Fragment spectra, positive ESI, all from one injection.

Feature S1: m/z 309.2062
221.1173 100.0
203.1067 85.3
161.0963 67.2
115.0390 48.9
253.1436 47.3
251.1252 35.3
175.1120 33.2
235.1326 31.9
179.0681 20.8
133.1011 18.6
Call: Main product ions: 253.1436 C14H21O4+, 235.1326 C14H19O3+, 221.1173 C13H17O3+, 175.1120 C12H15O+, 161.0963 C11H13O+, 115.0390 C5H7O3+. Ion formula C18H29O4+; adduct and structure open. (p = 0.96). RT 10.3 min.

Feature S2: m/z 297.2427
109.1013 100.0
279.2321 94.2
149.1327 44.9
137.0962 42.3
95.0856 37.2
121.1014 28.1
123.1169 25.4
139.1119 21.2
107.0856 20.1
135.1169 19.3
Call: Assigned ions: 279.2321 C18H31O2+, 109.1013 C8H13+. Ion C18H33O3+, likely [M+H]+ of C18H32O3; structure open. (p = 0.76). RT 10.3 min.

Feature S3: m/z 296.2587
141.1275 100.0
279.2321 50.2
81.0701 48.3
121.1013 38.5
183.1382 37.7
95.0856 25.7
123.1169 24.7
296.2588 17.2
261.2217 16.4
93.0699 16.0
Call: Assigned ions: 279.2321 C18H31O2+, 141.1275 C9H17O+, 81.0701 C6H9+. Ion formula C18H34NO2+; adduct and structure open. (p = 1.00). RT 10.3 min.

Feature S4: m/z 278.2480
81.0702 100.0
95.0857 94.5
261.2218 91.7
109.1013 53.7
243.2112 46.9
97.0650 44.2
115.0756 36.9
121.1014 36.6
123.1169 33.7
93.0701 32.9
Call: Main product ions: 261.2218 C18H29O+, 243.2112 C18H27+, 109.1013 C8H13+, 97.0650 C6H9O+, 95.0857 C7H11+, 81.0702 C6H9+. Ion formula C18H32NO+; adduct and structure open. (p = 0.96). RT 10.3 min.

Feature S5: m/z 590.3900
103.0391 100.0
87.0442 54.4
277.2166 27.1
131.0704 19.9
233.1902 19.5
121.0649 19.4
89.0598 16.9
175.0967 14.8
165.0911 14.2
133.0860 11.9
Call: Ion C30H56NO10+, likely [M+NH4]+ of C30H52O10; structure open. Likely class: Benzene and substituted derivatives. (p = 0.99). RT 10.4 min.
Structure candidates for C30H52O10 [M+NH4]+, most likely first: 18% CC(C)(C)CC(C)(C)c1ccc(OCCOCCOCCOCCOCCOCCOCCOCC(=O)O)cc1 (in silico) | 7% CCCCCCCCc1ccc(OCCOCCOCCOCCOCCOCCOCCOCC(=O)O)cc1 | 75% other

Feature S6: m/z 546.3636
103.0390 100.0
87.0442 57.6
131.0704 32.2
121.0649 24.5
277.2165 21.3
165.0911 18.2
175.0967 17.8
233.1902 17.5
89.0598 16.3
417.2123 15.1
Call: Assigned ions: 131.0704 C6H11O3+, 121.0649 C8H9O+, 103.0390 C4H7O3+, 87.0442 C4H7O2+. Ion C28H52NO9+, likely [M+NH4]+ of C28H48O9; structure open. (p = 1.00). RT 10.4 min.
Structure candidates for C28H48O9 [M+NH4]+, most likely first: 22% CC(C)(C)CC(C)(C)c1ccc(OCCOCCOCCOCCOCCOCCOCC(=O)O)cc1 (in silico) | 6% CCCCCCCCc1ccc(OCCOCCOCCOCCOCCOCCOCC(=O)O)cc1 | 72% other

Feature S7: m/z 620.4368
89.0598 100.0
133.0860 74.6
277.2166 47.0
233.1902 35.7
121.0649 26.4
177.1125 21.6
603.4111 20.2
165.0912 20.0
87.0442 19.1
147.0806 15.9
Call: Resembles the [M+NH4]+ spectrum of Nonoxynol-9 (CCCCCCCCCc1ccc(OCCOCCOCCOCCOCCOCCOCCOCCOCCO)cc1, m/z 634.4525); the precursor differs by -CH2. (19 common, 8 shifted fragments) That gives C32H58O10 ([M+NH4]+). Reads as one CH2 fewer (demethylated form or lower homolog). The formula is firmer than the structure. RT 10.4 min.

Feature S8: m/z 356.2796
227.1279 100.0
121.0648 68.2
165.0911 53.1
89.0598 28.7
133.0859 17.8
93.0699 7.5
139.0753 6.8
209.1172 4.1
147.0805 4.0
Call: Ion formula C20H38NO4+; adduct and structure open. (p = 1.00). RT 10.4 min.

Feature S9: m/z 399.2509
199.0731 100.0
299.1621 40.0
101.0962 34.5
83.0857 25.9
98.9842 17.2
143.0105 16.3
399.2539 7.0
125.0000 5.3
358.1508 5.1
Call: Fragments: 299.1621 C12H28O6P+, 199.0731 C6H16O5P+, 101.0962 C6H13O+. Neutral formula C18H39O7P ([M+H]+); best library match Tri(butoxyethyl)phosphate, SMILES CCCCOCCOP(=O)(OCCOCCCC)OCCOCCCC. Class: Organic phosphoric acids and derivatives. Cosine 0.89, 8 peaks. RT 10.4 min.

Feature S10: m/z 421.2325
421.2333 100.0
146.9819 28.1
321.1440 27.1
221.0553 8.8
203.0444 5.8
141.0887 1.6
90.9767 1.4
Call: Peaks explained: 321.1440 C12H27NaO6P+, 221.0553 C6H15NaO5P+, 203.0444 C6H13NaO4P+, 146.9819 C2H5NaO4P+, 141.0887 C6H14NaO2+. Ion C18H39NaO7P+, likely [M+Na]+ of C18H39O7P; structure open. Likely class: Organic phosphoric acids and derivatives. (p = 1.00). RT 10.4 min.
Structure candidates for C18H39O7P [M+Na]+, most likely first: 17% Tri(butoxyethyl)phosphate, CCCCOCCOP(=O)(OCCOCCCC)OCCOCCCC | 83% other

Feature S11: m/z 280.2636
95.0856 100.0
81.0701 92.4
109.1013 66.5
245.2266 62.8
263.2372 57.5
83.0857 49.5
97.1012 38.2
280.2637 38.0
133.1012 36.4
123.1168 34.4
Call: Ion formula C18H34NO+; adduct and structure open. Likely class: Fatty Acyls. (p = 0.99). RT 10.6 min.

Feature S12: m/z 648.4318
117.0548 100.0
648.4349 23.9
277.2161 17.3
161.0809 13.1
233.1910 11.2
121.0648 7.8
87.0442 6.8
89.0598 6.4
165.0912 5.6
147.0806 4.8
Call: Main product ions: 277.2161 C18H29O2+, 233.1910 C16H25O+, 161.0809 C7H13O4+, 121.0648 C8H9O+, 117.0548 C5H9O3+, 87.0442 C4H7O2+. Ion C33H62NO11+, likely [M+NH4]+ of C33H58O11; structure open. (p = 0.98). RT 10.7 min.
Structure candidates for C33H58O11 [M+NH4]+, most likely first: 17% CCCCCCCCc1ccc(OCCOCCOCCOCCOCCOCCOCCOCCOCC(=O)OC)cc1 | 6% CCCCCCCCc1ccc(OCCOCCOCCOCCOCCOCCOCCOCCOCCC(=O)O)cc1 | 77% other

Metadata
Source given for the study: environmental samples
MS platform: Q Exactive
Study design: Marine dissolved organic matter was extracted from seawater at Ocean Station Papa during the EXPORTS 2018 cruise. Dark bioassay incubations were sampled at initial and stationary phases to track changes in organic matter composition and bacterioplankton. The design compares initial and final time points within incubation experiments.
Sample metadata: setting: dark incubation experiment; material: seawater dissolved organic matter extract; extract: PPL solid-phase extraction, methanol eluate
Dataset: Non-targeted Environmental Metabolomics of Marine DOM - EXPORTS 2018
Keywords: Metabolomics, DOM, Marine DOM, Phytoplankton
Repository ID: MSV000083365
